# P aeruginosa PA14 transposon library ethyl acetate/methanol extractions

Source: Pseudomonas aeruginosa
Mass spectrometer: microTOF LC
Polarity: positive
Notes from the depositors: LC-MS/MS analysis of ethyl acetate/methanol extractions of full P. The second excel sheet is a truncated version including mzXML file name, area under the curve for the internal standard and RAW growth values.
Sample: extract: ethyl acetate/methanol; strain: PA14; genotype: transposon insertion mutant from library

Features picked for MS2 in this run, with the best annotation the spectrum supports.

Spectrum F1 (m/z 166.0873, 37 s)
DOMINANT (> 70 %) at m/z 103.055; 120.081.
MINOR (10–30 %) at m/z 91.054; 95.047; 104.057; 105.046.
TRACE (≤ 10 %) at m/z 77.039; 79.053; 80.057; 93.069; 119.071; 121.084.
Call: Best structure, with high confidence: Phenylalanine, NC(Cc1ccccc1)C(=O)O (C9H11NO2, [M+H]+). Likely class: Carboxylic acids and derivatives. (p = 0.93).
Peaks: m/z 77.039 C6H5+ phenyl | m/z 79.053 C6H7+ (*c1ccccc1) | m/z 91.054 C7H7+ benzyl/tropylium | m/z 93.069 C7H9+ (*Cc1ccccc1) | m/z 103.055 C8H7+ loss of CH5NO2 | m/z 120.081 C8H10N+ phenylalanine immonium
Structure candidates for C9H11NO2 [M+H]+, most likely first: 0.93 Phenylalanine, NC(Cc1ccccc1)C(=O)O | 0.07 none of these

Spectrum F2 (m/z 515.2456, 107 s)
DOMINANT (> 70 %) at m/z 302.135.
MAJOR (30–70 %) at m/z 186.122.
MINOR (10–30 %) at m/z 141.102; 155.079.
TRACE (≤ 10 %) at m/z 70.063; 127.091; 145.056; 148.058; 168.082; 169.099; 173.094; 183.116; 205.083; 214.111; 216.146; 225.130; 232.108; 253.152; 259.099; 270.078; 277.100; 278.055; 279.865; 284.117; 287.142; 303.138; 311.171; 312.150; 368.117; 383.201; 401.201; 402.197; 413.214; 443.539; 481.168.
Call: C21H35N6O9+; most likely C21H34N6O9 as [M+H]+. No structure assigned. Likely class: Carboxylic acids and derivatives. (p = 0.95).
Peaks: m/z 141.102 C7H13N2O+ | m/z 168.082 C12H10N+ | m/z 169.099 C8H13N2O2+ | m/z 183.116 C14H15+ | m/z 232.108 C12H14N3O2+ | m/z 284.117 C7H18N5O7+ | m/z 302.135 C12H20N3O6+ | m/z 312.150 C9H22N5O7+ | m/z 368.117 C14H18N5O7+ | m/z 402.197 C16H28N5O7+ | m/z 413.214 C17H29N6O6+
Structure candidates for C21H34N6O9 [M+H]+, most likely first: 0.21 CC(C)C(NC(=O)C(N)CC(N)=O)C(=O)N1CCCC1C(=O)NCC(=O)NC(CCC(=O)O)C(=O)O (in silico) | 0.79 none of these

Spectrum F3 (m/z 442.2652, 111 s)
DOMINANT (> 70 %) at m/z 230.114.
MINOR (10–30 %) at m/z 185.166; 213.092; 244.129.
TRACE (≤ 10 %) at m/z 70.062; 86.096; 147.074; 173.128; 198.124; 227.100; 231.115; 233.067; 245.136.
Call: C20H36N5O6+; most likely C20H35N5O6 as [M+H]+. No structure assigned. (p = 0.94).
Peaks: m/z 86.096 C5H12N+ | m/z 173.128 C8H17N2O2+ | m/z 185.166 C10H21N2O+ | m/z 213.092 C14H13O2+ | m/z 230.114 C9H16N3O4+ | m/z 233.067 C10H9N4O3+ | m/z 244.129 C10H18N3O4+
Structure candidates for C20H35N5O6 [M+H]+, most likely first: 0.08 CCC(C)C(N)C(=O)NC(C(=O)N1CCCC1C(=O)NC(CC(N)=O)C(=O)O)C(C)C (in silico) | 0.04 CC(C)CC(N)C(=O)NC(C(=O)N1CCCC1C(=O)NC(CC(N)=O)C(=O)O)C(C)C (in silico) | 0.88 none of these

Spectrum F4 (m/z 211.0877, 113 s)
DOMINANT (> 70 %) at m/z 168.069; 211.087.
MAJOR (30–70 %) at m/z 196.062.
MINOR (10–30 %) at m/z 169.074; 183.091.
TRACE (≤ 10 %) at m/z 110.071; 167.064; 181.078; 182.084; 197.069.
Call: Best structure, with high confidence: Pyocyanin, C[n+]1c2ccccc2nc2c([O-])cccc21 (C13H10N2O, [M+H]+). Likely class: Diazanaphthalenes. (p = 0.90).
Peaks: m/z 183.091 C12H11N2+ loss of CO | m/z 197.069 C12H9N2O+ loss of CH2 | m/z 211.087 C13H11N2O+ (precursor)
Structure candidates for C13H10N2O [M+H]+, most likely first: 0.90 Pyocyanin, C[n+]1c2ccccc2nc2c([O-])cccc21 | 0.10 none of these

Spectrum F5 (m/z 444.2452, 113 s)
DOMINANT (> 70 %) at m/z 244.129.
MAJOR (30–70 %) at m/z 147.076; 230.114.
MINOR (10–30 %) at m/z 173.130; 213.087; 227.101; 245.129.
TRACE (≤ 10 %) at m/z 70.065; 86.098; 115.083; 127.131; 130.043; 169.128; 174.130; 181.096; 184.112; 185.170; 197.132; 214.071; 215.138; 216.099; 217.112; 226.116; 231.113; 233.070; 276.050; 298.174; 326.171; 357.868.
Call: C19H34N5O7+; most likely C19H33N5O7 as [M+H]+. No structure assigned. (p = 0.92).
Peaks: m/z 70.065 C4H8N+ | m/z 86.098 C5H12N+ | m/z 147.076 C5H11N2O3+ | m/z 173.130 C8H17N2O2+ | m/z 174.130 C12H16N+ | m/z 197.132 C15H17+ | m/z 213.087 C9H13N2O4+ | m/z 230.114 C9H16N3O4+ | m/z 231.113 C13H15N2O2+ | m/z 233.070 C15H9N2O+ | m/z 244.129 C10H18N3O4+
Structure candidates for C19H33N5O7 [M+H]+, most likely first: 0.09 CCC(C)C(NC(=O)C(N)CO)C(=O)N1CCCC1C(=O)NC(CCC(N)=O)C(=O)O (in silico) | 0.06 CC(C)CC(NC(=O)C(N)CO)C(=O)N1CCCC1C(=O)NC(CCC(N)=O)C(=O)O (in silico) | 0.85 none of these

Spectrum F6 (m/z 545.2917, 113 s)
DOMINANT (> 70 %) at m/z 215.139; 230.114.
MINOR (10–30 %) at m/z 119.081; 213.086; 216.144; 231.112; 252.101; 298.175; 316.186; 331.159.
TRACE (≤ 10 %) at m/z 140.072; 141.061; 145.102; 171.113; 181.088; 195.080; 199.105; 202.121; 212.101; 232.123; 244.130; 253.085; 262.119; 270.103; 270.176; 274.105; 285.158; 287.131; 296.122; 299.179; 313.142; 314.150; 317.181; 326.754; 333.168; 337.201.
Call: C23H41N6O9+; most likely C23H40N6O9 as [M+H]+. No structure assigned. Likely class: Carboxylic acids and derivatives. (p = 0.96).
Peaks: m/z 119.081 C4H11N2O2+ | m/z 140.072 C7H10NO2+ | m/z 171.113 C8H15N2O2+ | m/z 195.080 C14H11O+ | m/z 215.139 C10H19N2O3+ | m/z 230.114 C9H16N3O4+ | m/z 231.112 C13H15N2O2+ | m/z 244.130 C10H18N3O4+ | m/z 252.101 C16H14NO2+ | m/z 313.142 C14H21N2O6+
Structure candidates for C23H40N6O9 [M+H]+, most likely first: 0.22 CC(C)C(NC(=O)C1CCCN1C(=O)C(NC(=O)C(CCC(N)=O)NC(=O)C(N)C(C)O)C(C)O)C(=O)O (in silico) | 0.78 none of these

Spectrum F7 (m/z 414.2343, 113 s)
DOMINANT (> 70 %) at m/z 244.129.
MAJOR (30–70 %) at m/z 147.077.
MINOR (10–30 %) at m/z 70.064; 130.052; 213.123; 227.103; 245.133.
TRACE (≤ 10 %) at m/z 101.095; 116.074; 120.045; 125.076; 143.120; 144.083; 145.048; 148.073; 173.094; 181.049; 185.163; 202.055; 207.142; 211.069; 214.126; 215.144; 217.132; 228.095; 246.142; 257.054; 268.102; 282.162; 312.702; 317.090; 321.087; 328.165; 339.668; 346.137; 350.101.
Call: C18H32N5O6+; most likely C18H31N5O6 as [M+H]+. No structure assigned. Likely class: Polypeptides. (p = 0.91).
Peaks: m/z 70.064 C4H8N+ | m/z 101.095 C6H13O+ | m/z 120.045 C7H6NO+ | m/z 130.052 C5H8NO3+ | m/z 147.077 C5H11N2O3+ | m/z 202.055 C5H8N5O4+ | m/z 211.069 C4H11N4O6+ | m/z 213.123 C10H17N2O3+ | m/z 215.144 C15H19O+ | m/z 217.132 C13H17N2O+ | m/z 227.103 C10H15N2O4+ | m/z 244.129 C10H18N3O4+ | m/z 246.142 C10H20N3O4+ | m/z 257.054 C8H9N4O6+ | m/z 268.102 C10H14N5O4+ | m/z 282.162 C17H20N3O+
Structure candidates for C18H31N5O6 [M+H]+, most likely first: 0.11 CCC(C)C(NC(=O)CN)C(=O)N1CCCC1C(=O)NC(CCC(N)=O)C(=O)O (in silico) | 0.10 CC(C)CC(NC(=O)CN)C(=O)N1CCCC1C(=O)NC(CCC(N)=O)C(=O)O (in silico) | 0.79 none of these

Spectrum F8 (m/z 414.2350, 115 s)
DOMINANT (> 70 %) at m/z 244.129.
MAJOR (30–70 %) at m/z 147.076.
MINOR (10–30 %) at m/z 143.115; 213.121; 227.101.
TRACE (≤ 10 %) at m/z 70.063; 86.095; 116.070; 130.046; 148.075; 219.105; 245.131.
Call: C18H32N5O6+; most likely C18H31N5O6 as [M+H]+. No structure assigned. Likely class: Polypeptides. (p = 0.96).
Peaks: m/z 147.076 C5H11N2O3+ | m/z 244.129 C10H18N3O4+
Structure candidates for C18H31N5O6 [M+H]+, most likely first: 0.11 CCC(C)C(NC(=O)CN)C(=O)N1CCCC1C(=O)NC(CCC(N)=O)C(=O)O (in silico) | 0.05 CC(C)CC(NC(=O)CN)C(=O)N1CCCC1C(=O)NC(CCC(N)=O)C(=O)O (in silico) | 0.84 none of these

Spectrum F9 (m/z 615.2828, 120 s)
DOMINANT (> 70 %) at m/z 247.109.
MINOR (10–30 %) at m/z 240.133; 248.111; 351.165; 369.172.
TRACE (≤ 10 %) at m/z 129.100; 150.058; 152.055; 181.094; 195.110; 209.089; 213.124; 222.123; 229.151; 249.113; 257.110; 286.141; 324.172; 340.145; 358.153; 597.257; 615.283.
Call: C26H43N6O9S+; most likely C26H42N6O9S as [M+H]+. No structure assigned. Likely class: Polypeptides. (p = 0.91).
Peaks: m/z 150.058 C5H12NO2S+ | m/z 181.094 C4H13N4O4+ | m/z 209.089 C5H13N4O5+ | m/z 213.124 C10H17N2O3+ | m/z 222.123 C11H16N3O2+ | m/z 240.133 C11H18N3O3+ | m/z 615.283 C26H43N6O9S+ (precursor)
Structure candidates for C26H42N6O9S [M+H]+, most likely first: 0.23 CSCCC(NC(=O)C1CCCN1C(=O)C(CCC(=O)O)NC(=O)C(CCCCN)NC(=O)C1CCC(=O)N1)C(=O)O (in silico) | 0.77 none of these

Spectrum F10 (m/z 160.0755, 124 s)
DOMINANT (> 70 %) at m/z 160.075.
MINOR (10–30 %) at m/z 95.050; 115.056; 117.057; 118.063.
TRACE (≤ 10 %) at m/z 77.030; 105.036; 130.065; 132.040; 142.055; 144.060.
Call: C10H10NO+; most likely C10H9NO as [M+H]+. No structure assigned. (p = 0.96).
Peaks: m/z 95.050 C6H7O+ loss of C4H3N | m/z 115.056 C9H7+ loss of CH3NO | m/z 130.065 C9H8N+ loss of CH2O | m/z 160.075 C10H10NO+ (precursor)
Structure candidates for C10H9NO [M+H]+, most likely first: 0.16 Hydroxymethylquinoline, Cc1cc(O)c2ccccc2n1 | 0.04 4-phenyl-2H-1,3-oxazine, C1=CC(c2ccccc2)=NCO1 | 0.80 none of these

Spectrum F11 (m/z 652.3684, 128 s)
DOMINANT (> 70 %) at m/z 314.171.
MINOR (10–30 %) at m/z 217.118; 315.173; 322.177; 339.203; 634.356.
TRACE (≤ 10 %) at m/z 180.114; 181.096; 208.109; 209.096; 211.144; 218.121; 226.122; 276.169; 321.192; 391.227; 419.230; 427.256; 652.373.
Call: C30H50N7O9+; most likely C30H49N7O9 as [M+H]+. No structure assigned. Likely class: Polypeptides. (p = 0.95).
Peaks: m/z 208.109 C10H14N3O2+ | m/z 209.096 C15H13O+ | m/z 211.144 C11H19N2O2+ | m/z 634.356 C30H48N7O8+ loss of H2O | m/z 652.373 C30H50N7O9+ (precursor)
Structure candidates for C30H49N7O9 [M+H]+, most likely first: 0.16 CC(C)CC(NC(=O)C1CCCN1C(=O)C(N)CCC(N)=O)C(=O)N1CCCC1C(=O)N1CCCC1C(=O)NC(C(=O)O)C(C)O (in silico) | 0.84 none of these

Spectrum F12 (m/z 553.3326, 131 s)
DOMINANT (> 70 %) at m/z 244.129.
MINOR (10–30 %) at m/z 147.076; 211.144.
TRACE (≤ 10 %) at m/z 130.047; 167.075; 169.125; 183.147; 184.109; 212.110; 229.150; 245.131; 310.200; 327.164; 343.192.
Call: C26H45N6O7+; most likely C26H44N6O7 as [M+H]+. No structure assigned. (p = 0.95).
Peaks: m/z 147.076 C5H11N2O3+ | m/z 211.144 C11H19N2O2+ | m/z 244.129 C10H18N3O4+
Structure candidates for C26H44N6O7 [M+H]+, most likely first: 0.30 CC(C)CC(N)C(=O)N1CCCC1C(=O)NC(C(=O)N1CCCC1C(=O)NC(CCC(N)=O)C(=O)O)C(C)C | 0.08 CCC(C)C(N)C(=O)N1CCCC1C(=O)NC(C(=O)N1CCCC1C(=O)NC(CCC(N)=O)C(=O)O)C(C)C (in silico) | 0.62 none of these

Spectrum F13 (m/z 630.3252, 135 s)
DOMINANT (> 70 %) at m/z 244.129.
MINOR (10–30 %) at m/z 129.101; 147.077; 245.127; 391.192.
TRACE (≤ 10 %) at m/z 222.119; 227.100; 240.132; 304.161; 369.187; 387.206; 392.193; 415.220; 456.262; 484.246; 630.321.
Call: C30H44N7O8+; most likely C30H43N7O8 as [M+H]+. No structure assigned. Likely class: Polypeptides. (p = 0.92).
Peaks: m/z 147.077 C5H11N2O3+ | m/z 222.119 C6H16N5O4+ | m/z 245.127 C14H17N2O2+ | m/z 630.321 C30H44N7O8+ (precursor)
Structure candidates for C30H43N7O8 [M+H]+, most likely first: 0.23 NCCCCC(NC(=O)C1CCC(=O)N1)C(=O)NC(Cc1ccccc1)C(=O)N1CCCC1C(=O)NC(CCC(N)=O)C(=O)O (in silico) | 0.77 none of these

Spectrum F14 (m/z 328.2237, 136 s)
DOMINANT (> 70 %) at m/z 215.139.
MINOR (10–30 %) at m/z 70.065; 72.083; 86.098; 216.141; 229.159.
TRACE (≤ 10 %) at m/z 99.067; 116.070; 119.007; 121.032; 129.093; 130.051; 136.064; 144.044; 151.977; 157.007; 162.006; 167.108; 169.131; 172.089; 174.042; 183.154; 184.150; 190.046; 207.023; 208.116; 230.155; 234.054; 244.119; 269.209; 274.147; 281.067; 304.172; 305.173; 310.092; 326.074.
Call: Composition C16H30N3O4+; not identified further. (p = 0.90).
Peaks: m/z 70.065 C4H8N+ | m/z 86.098 C5H12N+ | m/z 116.070 C5H10NO2+ | m/z 129.093 C7H13O2+ | m/z 144.044 C9H6NO+ | m/z 167.108 C10H15O2+ | m/z 215.139 C10H19N2O3+ | m/z 230.155 C15H20NO+ loss of CH10N2O3
Structure candidates for C16H29N3O4 [M+H]+, most likely first: 0.08 Ile-Pro-Val, CCC(C)C(N)C(=O)N1CCCC1C(=O)NC(C(=O)O)C(C)C | 0.05 Ile-Val-Pro, CCC(C)C(N)C(=O)NC(C(=O)N1CCCC1C(=O)O)C(C)C | 0.03 Leu-Val-Pro, CC(C)CC(N)C(=O)NC(C(=O)N1CCCC1C(=O)O)C(C)C | 0.03 Leu-Pro-Val, CC(C)CC(N)C(=O)N1CCCC1C(=O)NC(C(=O)O)C(C)C | 0.81 none of these

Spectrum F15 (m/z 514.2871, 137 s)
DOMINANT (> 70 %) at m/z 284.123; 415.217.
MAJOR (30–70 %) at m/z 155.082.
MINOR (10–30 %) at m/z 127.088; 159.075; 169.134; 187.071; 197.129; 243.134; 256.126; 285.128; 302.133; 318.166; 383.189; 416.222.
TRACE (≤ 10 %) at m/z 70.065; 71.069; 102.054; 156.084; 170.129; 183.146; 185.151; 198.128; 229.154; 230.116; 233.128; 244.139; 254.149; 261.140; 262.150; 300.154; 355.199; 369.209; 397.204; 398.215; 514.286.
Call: C23H40N5O8+; most likely C23H39N5O8 as [M+H]+. No structure assigned. (p = 0.95).
Peaks: m/z 70.065 C4H8N+ | m/z 102.054 C4H8NO2+ | m/z 127.088 C6H11N2O+ | m/z 155.082 C7H11N2O2+ | m/z 169.134 C9H17N2O+ | m/z 170.129 C8H16N3O+ | m/z 187.071 C7H11N2O4+ | m/z 197.129 C10H17N2O2+ | m/z 198.128 C14H16N+ | m/z 229.154 C11H21N2O3+ | m/z 243.134 C11H19N2O4+ | m/z 254.149 C12H20N3O3+ | m/z 256.126 C6H18N5O6+ | m/z 261.140 C18H17N2+ | m/z 318.166 C13H24N3O6+ | m/z 383.189 C17H27N4O6+ | m/z 397.204 C18H29N4O6+ | m/z 415.217 C18H31N4O7+ loss of C5H9NO | m/z 514.286 C23H40N5O8+ (precursor)

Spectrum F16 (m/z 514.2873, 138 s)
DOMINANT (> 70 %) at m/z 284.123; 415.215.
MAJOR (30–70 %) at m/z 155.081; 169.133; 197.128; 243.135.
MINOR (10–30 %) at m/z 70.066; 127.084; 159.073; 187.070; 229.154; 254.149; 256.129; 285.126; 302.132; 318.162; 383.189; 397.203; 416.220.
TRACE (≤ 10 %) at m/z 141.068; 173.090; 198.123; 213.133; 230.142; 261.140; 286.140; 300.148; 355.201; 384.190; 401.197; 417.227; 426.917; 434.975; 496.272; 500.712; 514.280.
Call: C23H40N5O8+; most likely C23H39N5O8 as [M+H]+. No structure assigned. (p = 0.94).
Peaks: m/z 70.066 C4H8N+ | m/z 141.068 C6H9N2O2+ | m/z 155.081 C7H11N2O2+ | m/z 169.133 C9H17N2O+ | m/z 187.070 C7H11N2O4+ | m/z 197.128 C10H17N2O2+ | m/z 198.123 C9H16N3O2+ | m/z 213.133 C9H17N4O2+ | m/z 229.154 C11H21N2O3+ | m/z 230.142 C12H16N5+ | m/z 243.135 C11H19N2O4+ | m/z 254.149 C12H20N3O3+ | m/z 256.129 C11H18N3O4+ | m/z 261.140 C18H17N2+ | m/z 286.140 C12H20N3O5+ | m/z 300.148 C8H22N5O7+ | m/z 383.189 C17H27N4O6+ | m/z 397.203 C18H29N4O6+ | m/z 415.215 C18H31N4O7+ loss of C5H9NO | m/z 496.272 C23H38N5O7+ loss of H2O

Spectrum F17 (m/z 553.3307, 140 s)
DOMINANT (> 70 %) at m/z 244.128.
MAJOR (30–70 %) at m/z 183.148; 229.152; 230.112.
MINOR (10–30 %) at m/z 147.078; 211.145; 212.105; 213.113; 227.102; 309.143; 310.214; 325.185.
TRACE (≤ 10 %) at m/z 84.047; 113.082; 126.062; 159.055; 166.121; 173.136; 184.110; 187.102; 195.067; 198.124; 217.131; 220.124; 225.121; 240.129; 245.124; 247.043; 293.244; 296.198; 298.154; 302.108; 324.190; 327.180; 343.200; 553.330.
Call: C26H45N6O7+; most likely C26H44N6O7 as [M+H]+. No structure assigned. (p = 0.95).
Peaks: m/z 113.082 C4H9N4+ | m/z 147.078 C5H11N2O3+ | m/z 159.055 C9H7N2O+ | m/z 183.148 C10H19N2O+ | m/z 184.110 C13H14N+ | m/z 198.124 C9H16N3O2+ | m/z 211.145 C11H19N2O2+ | m/z 230.112 C9H16N3O4+ | m/z 240.129 C6H18N5O5+ | m/z 244.128 C10H18N3O4+ | m/z 245.124 C9H17N4O4+ | m/z 302.108 C10H16N5O6+ | m/z 553.330 C26H45N6O7+ (precursor)
Structure candidates for C26H44N6O7 [M+H]+, most likely first: 0.48 CC(C)CC(N)C(=O)N1CCCC1C(=O)NC(C(=O)N1CCCC1C(=O)NC(CCC(N)=O)C(=O)O)C(C)C | 0.06 CCC(C)C(N)C(=O)N1CCCC1C(=O)NC(C(=O)N1CCCC1C(=O)NC(CCC(N)=O)C(=O)O)C(C)C (in silico) | 0.46 none of these

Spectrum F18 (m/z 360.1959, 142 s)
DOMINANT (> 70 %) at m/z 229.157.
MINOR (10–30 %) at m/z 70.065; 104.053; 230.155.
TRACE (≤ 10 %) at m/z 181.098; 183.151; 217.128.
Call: Composition C16H30N3O4S+; not identified further. May be an in-source fragment. (p = 0.94).
Peaks: m/z 70.065 C4H8N+ | m/z 104.053 C4H10NS+ | m/z 181.098 C9H13N2O2+ | m/z 183.151 C10H19N2O+
